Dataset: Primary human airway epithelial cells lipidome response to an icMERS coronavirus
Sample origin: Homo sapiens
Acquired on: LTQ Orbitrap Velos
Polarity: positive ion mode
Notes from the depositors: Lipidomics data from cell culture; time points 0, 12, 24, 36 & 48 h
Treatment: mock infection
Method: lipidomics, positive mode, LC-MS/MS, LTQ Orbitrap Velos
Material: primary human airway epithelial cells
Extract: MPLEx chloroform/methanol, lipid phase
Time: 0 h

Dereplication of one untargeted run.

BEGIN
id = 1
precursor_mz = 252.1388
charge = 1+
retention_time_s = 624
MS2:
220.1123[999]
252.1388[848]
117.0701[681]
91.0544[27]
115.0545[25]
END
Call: Composition C17H18NO+; not identified further.
Assigned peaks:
- 117.0701 C9H9+ (C8H9NO lost)
- 220.1123 C16H14N+ (CH4O lost)
- 252.1388 C17H18NO+ (precursor)

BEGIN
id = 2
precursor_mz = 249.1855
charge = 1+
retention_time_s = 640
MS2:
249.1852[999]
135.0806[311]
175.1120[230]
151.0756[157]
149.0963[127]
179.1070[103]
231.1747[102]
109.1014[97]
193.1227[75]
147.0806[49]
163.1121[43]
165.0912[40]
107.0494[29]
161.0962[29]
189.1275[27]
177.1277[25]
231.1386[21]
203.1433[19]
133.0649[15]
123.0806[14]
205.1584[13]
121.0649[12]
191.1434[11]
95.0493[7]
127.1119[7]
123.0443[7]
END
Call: Composition C16H25O2+; not identified further.
Assigned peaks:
- 107.0494 C7H7O+ (C9H18O lost)
- 109.1014 C8H13+ (C8H12O2 lost)
- 123.0806 C8H11O+ (C8H14O lost)
- 133.0649 C9H9O+ (C7H16O lost)
- 135.0806 C9H11O+ (C7H14O lost)
- 147.0806 C10H11O+ (C6H14O lost)
- 149.0963 C10H13O+ (C6H12O lost)
- 151.0756 C9H11O2+ (C7H14 lost)
- 161.0962 C11H13O+ (C5H12O lost)
- 163.1121 C11H15O+ (C5H10O lost)
- 165.0912 C10H13O2+ (C6H12 lost)
- 175.1120 C12H15O+ (C4H10O lost)
- 177.1277 C12H17O+ (C4H8O lost)
- 179.1070 C11H15O2+ (C5H10 lost)
- 189.1275 C13H17O+ (C3H8O lost)
- 193.1227 C12H17O2+ (C4H8 lost)
- 203.1433 C14H19O+ (C2H6O lost)
- 205.1584 C14H21O+ (C2H4O lost)
- 231.1747 C16H23O+ (H2O lost)
- 249.1852 C16H25O2+ (precursor)

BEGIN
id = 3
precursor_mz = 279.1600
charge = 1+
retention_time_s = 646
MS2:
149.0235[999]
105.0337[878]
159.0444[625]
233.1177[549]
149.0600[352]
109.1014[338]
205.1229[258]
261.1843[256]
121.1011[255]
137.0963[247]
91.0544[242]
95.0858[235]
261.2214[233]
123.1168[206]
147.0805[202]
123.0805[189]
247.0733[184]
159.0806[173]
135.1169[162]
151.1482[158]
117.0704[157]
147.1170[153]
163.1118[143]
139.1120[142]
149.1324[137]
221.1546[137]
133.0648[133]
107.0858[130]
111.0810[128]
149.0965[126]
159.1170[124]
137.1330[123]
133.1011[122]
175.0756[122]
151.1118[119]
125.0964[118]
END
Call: C16H23O4+; most likely C16H22O4 as [M+H]+. No structure assigned.
Assigned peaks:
- 91.0544 C7H7+ (C9H16O4 lost)
- 95.0858 C7H11+ (C9H12O4 lost)
- 105.0337 C7H5O+ (C9H18O3 lost)
- 107.0858 C8H11+ (C8H12O4 lost)
- 109.1014 C8H13+ (C8H10O4 lost)
- 111.0810 C7H11O+ (C9H12O3 lost)
- 117.0704 C9H9+ (C7H14O4 lost)
- 121.1011 C9H13+ (C7H10O4 lost)
- 123.0805 C8H11O+ (C8H12O3 lost)
- 123.1168 C9H15+ (C7H8O4 lost)
- 125.0964 C8H13O+ (C8H10O3 lost)
- 133.0648 C9H9O+ (C7H14O3 lost)
- 133.1011 C10H13+ (C6H10O4 lost)
- 135.1169 C10H15+ (C6H8O4 lost)
- 137.0963 C9H13O+ (C7H10O3 lost)
- 137.1330 C10H17+ (C6H6O4 lost)
- 139.1120 C9H15O+ (C7H8O3 lost)
- 147.0805 C10H11O+ (C6H12O3 lost)
- 147.1170 C11H15+ (C5H8O4 lost)
- 149.0235 C8H5O3+ (C8H18O lost)
- 149.0600 C9H9O2+ (C7H14O2 lost)
- 149.0965 C10H13O+ (C6H10O3 lost)
- 149.1324 C11H17+ (C5H6O4 lost)
- 151.1118 C10H15O+ (C6H8O3 lost)
- 151.1482 C11H19+ (C5H4O4 lost)
- 159.0806 C11H11O+ (C5H12O3 lost)
- 159.1170 C12H15+ (C4H8O4 lost)
- 163.1118 C11H15O+ (C5H8O3 lost)
- 175.0756 C11H11O2+ (C5H12O2 lost)
- 205.1229 C13H17O2+ (C3H6O2 lost)
- 221.1546 C14H21O2+ (C2H2O2 lost)
- 233.1177 C14H17O3+ (C2H6O lost)

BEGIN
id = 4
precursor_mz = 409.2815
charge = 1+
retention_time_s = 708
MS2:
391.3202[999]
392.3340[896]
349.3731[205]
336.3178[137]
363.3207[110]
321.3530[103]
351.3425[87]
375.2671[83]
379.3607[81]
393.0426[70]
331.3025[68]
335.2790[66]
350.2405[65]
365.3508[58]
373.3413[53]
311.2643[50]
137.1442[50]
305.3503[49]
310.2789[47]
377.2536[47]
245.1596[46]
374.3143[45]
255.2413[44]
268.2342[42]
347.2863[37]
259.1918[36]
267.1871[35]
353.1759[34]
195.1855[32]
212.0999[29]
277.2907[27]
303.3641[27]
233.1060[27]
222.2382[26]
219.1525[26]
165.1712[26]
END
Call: No confident match or formula.

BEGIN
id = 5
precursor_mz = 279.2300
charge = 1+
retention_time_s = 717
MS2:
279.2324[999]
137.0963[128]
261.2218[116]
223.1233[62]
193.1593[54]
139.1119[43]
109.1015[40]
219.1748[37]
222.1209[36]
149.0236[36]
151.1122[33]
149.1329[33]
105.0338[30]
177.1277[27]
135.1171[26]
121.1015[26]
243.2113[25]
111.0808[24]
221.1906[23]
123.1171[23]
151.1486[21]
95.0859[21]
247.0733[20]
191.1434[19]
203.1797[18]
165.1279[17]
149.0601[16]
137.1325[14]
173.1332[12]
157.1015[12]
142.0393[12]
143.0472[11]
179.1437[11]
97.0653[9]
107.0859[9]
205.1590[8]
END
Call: Composition C18H31O2+; not identified further.
Assigned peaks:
- 95.0859 C7H11+ (C11H20O2 lost)
- 97.0653 C6H9O+ (C12H22O lost)
- 105.0338 C7H5O+ (C11H26O lost)
- 107.0859 C8H11+ (C10H20O2 lost)
- 109.1015 C8H13+ (C10H18O2 lost)
- 111.0808 C7H11O+ (C11H20O lost)
- 121.1015 C9H13+ (C9H18O2 lost)
- 123.1171 C9H15+ (C9H16O2 lost)
- 135.1171 C10H15+ (C8H16O2 lost)
- 137.0963 C9H13O+ (C9H18O lost)
- 137.1325 C10H17+ (C8H14O2 lost)
- 139.1119 C9H15O+ (C9H16O lost)
- 149.1329 C11H17+ (C7H14O2 lost)
- 151.1122 C10H15O+ (C8H16O lost)
- 151.1486 C11H19+ (C7H12O2 lost)
- 165.1279 C11H17O+ (C7H14O lost)
- 177.1277 C12H17O+ (C6H14O lost)
- 179.1437 C12H19O+ (C6H12O lost)
- 191.1434 C13H19O+ (C5H12O lost)
- 193.1593 C13H21O+ (C5H10O lost)
- 203.1797 C15H23+ (C3H8O2 lost)
- 205.1590 C14H21O+ (C4H10O lost)
- 219.1748 C15H23O+ (C3H8O lost)
- 221.1906 C15H25O+ (C3H6O lost)
- 243.2113 C18H27+ (2 H2O lost)
- 261.2218 C18H29O+ (H2O lost)
- 279.2324 C18H31O2+ (precursor)

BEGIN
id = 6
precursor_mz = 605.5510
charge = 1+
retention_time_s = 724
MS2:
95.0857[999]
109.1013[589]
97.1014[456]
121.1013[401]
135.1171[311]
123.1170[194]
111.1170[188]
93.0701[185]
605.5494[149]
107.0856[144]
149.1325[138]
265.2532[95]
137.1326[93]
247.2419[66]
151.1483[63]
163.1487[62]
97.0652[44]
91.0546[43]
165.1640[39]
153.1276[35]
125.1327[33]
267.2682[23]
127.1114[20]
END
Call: Composition C39H73O4+; not identified further. Likely class: Glycerolipids.
Assigned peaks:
- 91.0546 C7H7+
- 93.0701 C7H9+
- 95.0857 C7H11+
- 97.0652 C6H9O+
- 97.1014 C7H13+
- 107.0856 C8H11+
- 109.1013 C8H13+
- 111.1170 C8H15+
- 121.1013 C9H13+
- 123.1170 C9H15+
- 135.1171 C10H15+
- 137.1326 C10H17+
- 149.1325 C11H17+
- 151.1483 C11H19+
- 163.1487 C12H19+
- 247.2419 C18H31+
- 265.2532 C18H33O+
- 605.5494 C39H73O4+ (precursor)

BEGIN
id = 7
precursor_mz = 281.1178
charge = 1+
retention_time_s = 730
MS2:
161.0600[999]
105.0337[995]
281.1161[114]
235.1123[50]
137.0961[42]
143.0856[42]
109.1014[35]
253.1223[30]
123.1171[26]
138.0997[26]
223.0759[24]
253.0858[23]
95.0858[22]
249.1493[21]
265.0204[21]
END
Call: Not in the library, but it fragments like Dalosirvat (O=C(CCC(=O)c1ccc2c(c1)OCCO2)c1ccccc1) offset by -15.9949 = -O. Formula C18H16O3, [M+H]+. Probably one oxygen fewer (a deoxy form); the site is not known. The formula is firmer than the structure.
Assigned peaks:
- 105.0337 C7H5O+ (C11H12O2 lost)
- 161.0600 C10H9O2+ (C8H8O lost)
- 235.1123 C17H15O+ (CH2O2 lost)
- 281.1161 C18H17O3+ (precursor)

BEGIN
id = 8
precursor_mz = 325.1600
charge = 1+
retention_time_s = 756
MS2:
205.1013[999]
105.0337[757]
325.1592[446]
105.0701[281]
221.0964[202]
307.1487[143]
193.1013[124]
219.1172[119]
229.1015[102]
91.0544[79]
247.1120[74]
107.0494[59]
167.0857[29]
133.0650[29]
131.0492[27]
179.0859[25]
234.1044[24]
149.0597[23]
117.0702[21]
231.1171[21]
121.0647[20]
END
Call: Composition C24H21O+; not identified further.
Assigned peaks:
- 91.0544 C7H7+
- 105.0337 C7H5O+
- 105.0701 C8H9+
- 107.0494 C7H7O+
- 193.1013 C15H13+ (C9H8O lost)
- 205.1013 C16H13+ (C8H8O lost)
- 219.1172 C17H15+ (C7H6O lost)
- 221.0964 C16H13O+ (C8H8 lost)
- 229.1015 C18H13+ (C6H8O lost)
- 247.1120 C18H15O+ (C6H6 lost)
- 307.1487 C24H19+ (H2O lost)
- 325.1592 C24H21O+ (precursor)

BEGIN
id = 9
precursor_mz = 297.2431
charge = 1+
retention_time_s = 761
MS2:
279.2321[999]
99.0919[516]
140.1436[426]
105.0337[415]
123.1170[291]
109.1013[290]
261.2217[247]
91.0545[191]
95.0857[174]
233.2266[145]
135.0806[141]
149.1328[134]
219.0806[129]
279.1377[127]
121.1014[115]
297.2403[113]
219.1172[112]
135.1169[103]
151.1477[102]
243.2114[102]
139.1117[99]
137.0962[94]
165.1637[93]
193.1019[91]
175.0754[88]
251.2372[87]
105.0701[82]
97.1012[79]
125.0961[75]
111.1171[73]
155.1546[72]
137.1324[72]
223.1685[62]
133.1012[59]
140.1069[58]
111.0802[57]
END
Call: Composition C18H33O3+; not identified further.
Assigned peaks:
- 91.0545 C7H7+
- 95.0857 C7H11+
- 97.1012 C7H13+
- 105.0337 C7H5O+ (C11H28O2 lost)
- 105.0701 C8H9+ (C10H24O3 lost)
- 109.1013 C8H13+ (C10H20O3 lost)
- 111.0802 C7H11O+ (C11H22O2 lost)
- 111.1171 C8H15+ (C10H18O3 lost)
- 121.1014 C9H13+ (C9H20O3 lost)
- 123.1170 C9H15+ (C9H18O3 lost)
- 125.0961 C8H13O+ (C10H20O2 lost)
- 133.1012 C10H13+ (C8H20O3 lost)
- 135.0806 C9H11O+ (C9H22O2 lost)
- 135.1169 C10H15+ (C8H18O3 lost)
- 137.0962 C9H13O+ (C9H20O2 lost)
- 137.1324 C10H17+ (C8H16O3 lost)
- 139.1117 C9H15O+ (C9H18O2 lost)
- 149.1328 C11H17+ (C7H16O3 lost)
- 151.1477 C11H19+ (C7H14O3 lost)
- 165.1637 C12H21+ (C6H12O3 lost)
- 223.1685 C14H23O2+ (C4H10O lost)
- 233.2266 C17H29+ (CH2O2 + H2O lost)
- 243.2114 C18H27+ (3 H2O lost)
- 251.2372 C17H31O+ (CH2O2 lost)
- 261.2217 C18H29O+ (2 H2O lost)
- 279.2321 C18H31O2+ (H2O lost)
- 297.2403 C18H33O3+ (precursor)

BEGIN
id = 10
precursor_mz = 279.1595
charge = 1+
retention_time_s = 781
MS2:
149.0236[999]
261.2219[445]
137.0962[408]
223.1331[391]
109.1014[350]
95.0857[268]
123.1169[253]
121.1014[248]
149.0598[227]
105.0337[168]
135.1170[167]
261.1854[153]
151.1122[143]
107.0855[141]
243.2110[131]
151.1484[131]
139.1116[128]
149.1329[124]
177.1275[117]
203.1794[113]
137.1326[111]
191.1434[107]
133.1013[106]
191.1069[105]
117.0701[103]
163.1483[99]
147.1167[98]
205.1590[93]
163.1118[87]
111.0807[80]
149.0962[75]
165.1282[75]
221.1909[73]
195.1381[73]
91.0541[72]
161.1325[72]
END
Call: C16H23O4+; most likely C16H22O4 as [M+H]+. No structure assigned. Likely class: Benzene and substituted derivatives.
Assigned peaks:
- 91.0541 C7H7+ (C9H16O4 lost)
- 95.0857 C7H11+ (C9H12O4 lost)
- 105.0337 C7H5O+ (C9H18O3 lost)
- 107.0855 C8H11+ (C8H12O4 lost)
- 109.1014 C8H13+ (C8H10O4 lost)
- 111.0807 C7H11O+ (C9H12O3 lost)
- 117.0701 C9H9+ (C7H14O4 lost)
- 121.1014 C9H13+ (C7H10O4 lost)
- 123.1169 C9H15+ (C7H8O4 lost)
- 133.1013 C10H13+ (C6H10O4 lost)
- 135.1170 C10H15+ (C6H8O4 lost)
- 137.0962 C9H13O+ (C7H10O3 lost)
- 137.1326 C10H17+ (C6H6O4 lost)
- 139.1116 C9H15O+ (C7H8O3 lost)
- 147.1167 C11H15+ (C5H8O4 lost)
- 149.0236 C8H5O3+ (C8H18O lost)
- 149.0598 C9H9O2+ (C7H14O2 lost)
- 149.0962 C10H13O+ (C6H10O3 lost)
- 149.1329 C11H17+ (C5H6O4 lost)
- 151.1122 C10H15O+ (C6H8O3 lost)
- 151.1484 C11H19+ (C5H4O4 lost)
- 161.1325 C12H17+ (C4H6O4 lost)
- 163.1118 C11H15O+ (C5H8O3 lost)
- 163.1483 C12H19+ (C4H4O4 lost)
- 165.1282 C11H17O+ (C5H6O3 lost)
- 177.1275 C12H17O+ (C4H6O3 lost)
- 191.1069 C12H15O2+ (C4H8O2 lost)
- 191.1434 C13H19O+ (C3H4O3 lost)
- 195.1381 C12H19O2+ (C4H4O2 lost)
- 205.1590 C14H21O+ (C2H2O3 lost)
- 223.1331 C13H19O3+ (C3H4O lost)
Chance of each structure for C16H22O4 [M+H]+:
- Dibutyl phthalate, CCCCOC(=O)c1ccccc1C(=O)OCCCC, p=19%
- Diisobutyl phthalate, CC(C)COC(=O)c1ccccc1C(=O)OCC(C)C, p=12%
- not listed, p=69%

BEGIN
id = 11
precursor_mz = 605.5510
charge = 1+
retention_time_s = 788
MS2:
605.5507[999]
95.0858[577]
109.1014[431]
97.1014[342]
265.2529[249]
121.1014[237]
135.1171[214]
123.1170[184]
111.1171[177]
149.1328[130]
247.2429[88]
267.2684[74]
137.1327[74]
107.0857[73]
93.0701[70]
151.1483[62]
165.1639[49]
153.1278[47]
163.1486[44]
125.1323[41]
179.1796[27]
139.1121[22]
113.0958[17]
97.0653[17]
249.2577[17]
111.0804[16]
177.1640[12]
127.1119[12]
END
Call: C39H73O4+; most likely C39H74O5 as [M+H-H2O]+. No structure assigned. Likely class: Glycerolipids.
Assigned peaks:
- 93.0701 C7H9+
- 95.0858 C7H11+
- 97.1014 C7H13+
- 107.0857 C8H11+
- 109.1014 C8H13+
- 111.1171 C8H15+
- 121.1014 C9H13+
- 123.1170 C9H15+
- 125.1323 C9H17+
- 135.1171 C10H15+
- 137.1327 C10H17+
- 149.1328 C11H17+
- 151.1483 C11H19+
- 153.1278 C10H17O+
- 163.1486 C12H19+
- 165.1639 C12H21+
- 179.1796 C13H23+
- 247.2429 C18H31+
- 265.2529 C18H33O+
- 267.2684 C18H35O+
- 605.5507 C39H73O4+ (precursor)

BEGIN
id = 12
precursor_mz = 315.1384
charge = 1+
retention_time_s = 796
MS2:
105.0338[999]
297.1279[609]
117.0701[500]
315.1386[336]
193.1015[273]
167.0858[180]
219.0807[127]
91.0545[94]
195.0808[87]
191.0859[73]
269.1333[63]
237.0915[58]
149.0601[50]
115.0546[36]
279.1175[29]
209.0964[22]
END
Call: Composition C22H19O2+; not identified further.
Assigned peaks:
- 91.0545 C7H7+
- 105.0338 C7H5O+
- 117.0701 C9H9+ (C13H10O2 lost)
- 149.0601 C9H9O2+ (C13H10 lost)
- 167.0858 C13H11+ (C9H8O2 lost)
- 191.0859 C15H11+ (C7H8O2 lost)
- 193.1015 C15H13+ (C7H6O2 lost)
- 195.0808 C14H11O+ (C8H8O lost)
- 219.0807 C16H11O+ (C6H8O lost)
- 237.0915 C16H13O2+ (C6H6 lost)
- 269.1333 C21H17+ (CH2O2 lost)
- 297.1279 C22H17O+ (H2O lost)
- 315.1386 C22H19O2+ (precursor)

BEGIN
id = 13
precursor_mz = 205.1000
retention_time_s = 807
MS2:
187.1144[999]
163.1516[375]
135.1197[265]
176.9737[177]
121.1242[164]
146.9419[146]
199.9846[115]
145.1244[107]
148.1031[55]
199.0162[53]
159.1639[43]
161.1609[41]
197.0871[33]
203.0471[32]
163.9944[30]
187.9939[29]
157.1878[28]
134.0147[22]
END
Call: Unknown.

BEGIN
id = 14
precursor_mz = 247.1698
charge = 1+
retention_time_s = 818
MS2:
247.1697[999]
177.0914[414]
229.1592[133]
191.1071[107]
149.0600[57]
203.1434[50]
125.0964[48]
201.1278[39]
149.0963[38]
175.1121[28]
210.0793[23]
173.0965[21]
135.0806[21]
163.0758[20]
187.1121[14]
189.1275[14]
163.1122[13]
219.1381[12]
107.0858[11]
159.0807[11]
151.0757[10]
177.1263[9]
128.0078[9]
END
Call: Composition C16H23O2+; not identified further.
Assigned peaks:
- 125.0964 C8H13O+ (C8H10O lost)
- 135.0806 C9H11O+ (C7H12O lost)
- 149.0600 C9H9O2+ (C7H14 lost)
- 149.0963 C10H13O+ (C6H10O lost)
- 163.0758 C10H11O2+ (C6H12 lost)
- 173.0965 C12H13O+ (C4H10O lost)
- 175.1121 C12H15O+ (C4H8O lost)
- 177.0914 C11H13O2+ (C5H10 lost)
- 191.1071 C12H15O2+ (C4H8 lost)
- 201.1278 C14H17O+ (C2H6O lost)
- 203.1434 C14H19O+ (C2H4O lost)
- 229.1592 C16H21O+ (H2O lost)
- 247.1697 C16H23O2+ (precursor)

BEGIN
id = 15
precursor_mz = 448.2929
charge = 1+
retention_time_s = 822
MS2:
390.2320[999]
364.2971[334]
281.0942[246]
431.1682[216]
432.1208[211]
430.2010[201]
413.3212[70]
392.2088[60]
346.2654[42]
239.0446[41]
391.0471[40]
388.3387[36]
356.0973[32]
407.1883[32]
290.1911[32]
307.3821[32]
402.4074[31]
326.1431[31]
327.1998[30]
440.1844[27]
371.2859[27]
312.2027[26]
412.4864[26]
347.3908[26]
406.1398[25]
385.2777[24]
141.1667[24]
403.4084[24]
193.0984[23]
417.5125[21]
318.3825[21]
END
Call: No confident match or formula.

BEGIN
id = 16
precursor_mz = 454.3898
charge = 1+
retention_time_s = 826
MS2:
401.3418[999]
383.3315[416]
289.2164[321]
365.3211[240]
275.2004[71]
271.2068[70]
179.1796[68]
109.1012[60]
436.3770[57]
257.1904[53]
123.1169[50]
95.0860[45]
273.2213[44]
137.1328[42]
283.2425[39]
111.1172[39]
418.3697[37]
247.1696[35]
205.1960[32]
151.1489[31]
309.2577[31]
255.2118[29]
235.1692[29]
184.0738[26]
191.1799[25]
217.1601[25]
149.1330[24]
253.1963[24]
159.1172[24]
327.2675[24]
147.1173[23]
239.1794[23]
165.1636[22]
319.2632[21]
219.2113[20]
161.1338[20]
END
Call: Ion formula probably C27H52NO4+.
Assigned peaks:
- 95.0860 C7H11+
- 109.1012 C8H13+
- 123.1169 C9H15+
- 137.1328 C10H17+
- 179.1796 C13H23+
- 365.3211 C27H41+ (H11NO4 lost)
- 383.3315 C27H43O+ (H9NO3 lost)
- 401.3418 C27H45O2+ (2 H2O + NH3 lost)
- 436.3770 C27H50NO3+ (H2O lost)

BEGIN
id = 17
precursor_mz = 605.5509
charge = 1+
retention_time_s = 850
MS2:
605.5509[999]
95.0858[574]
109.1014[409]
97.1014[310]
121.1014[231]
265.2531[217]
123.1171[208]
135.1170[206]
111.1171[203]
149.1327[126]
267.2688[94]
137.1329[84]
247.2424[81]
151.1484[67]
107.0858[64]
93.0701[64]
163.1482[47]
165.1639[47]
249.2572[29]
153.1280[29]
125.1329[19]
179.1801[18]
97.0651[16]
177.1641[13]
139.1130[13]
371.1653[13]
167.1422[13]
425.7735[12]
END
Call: Composition C39H73O4+; not identified further. Likely class: Glycerolipids.
Assigned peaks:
- 93.0701 C7H9+
- 95.0858 C7H11+
- 97.1014 C7H13+
- 107.0858 C8H11+
- 109.1014 C8H13+
- 111.1171 C8H15+
- 121.1014 C9H13+
- 123.1171 C9H15+
- 135.1170 C10H15+
- 137.1329 C10H17+
- 149.1327 C11H17+
- 151.1484 C11H19+
- 153.1280 C10H17O+
- 163.1482 C12H19+
- 165.1639 C12H21+
- 247.2424 C18H31+
- 249.2572 C18H33+
- 265.2531 C18H33O+
- 267.2688 C18H35O+
- 605.5509 C39H73O4+ (precursor)

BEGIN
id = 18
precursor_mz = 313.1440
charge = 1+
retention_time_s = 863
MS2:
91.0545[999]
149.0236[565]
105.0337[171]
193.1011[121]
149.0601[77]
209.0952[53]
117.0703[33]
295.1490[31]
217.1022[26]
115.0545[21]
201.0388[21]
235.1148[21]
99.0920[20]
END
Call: C19H21O4+; most likely C19H20O4 as [M+H]+. No structure assigned. Likely class: Benzene and substituted derivatives.
Assigned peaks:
- 91.0545 C7H7+
- 105.0337 C7H5O+
- 149.0236 C8H5O3+ (C11H16O lost)
- 149.0601 C9H9O2+ (C10H12O2 lost)
- 193.1011 C15H13+ (C4H8O4 lost)
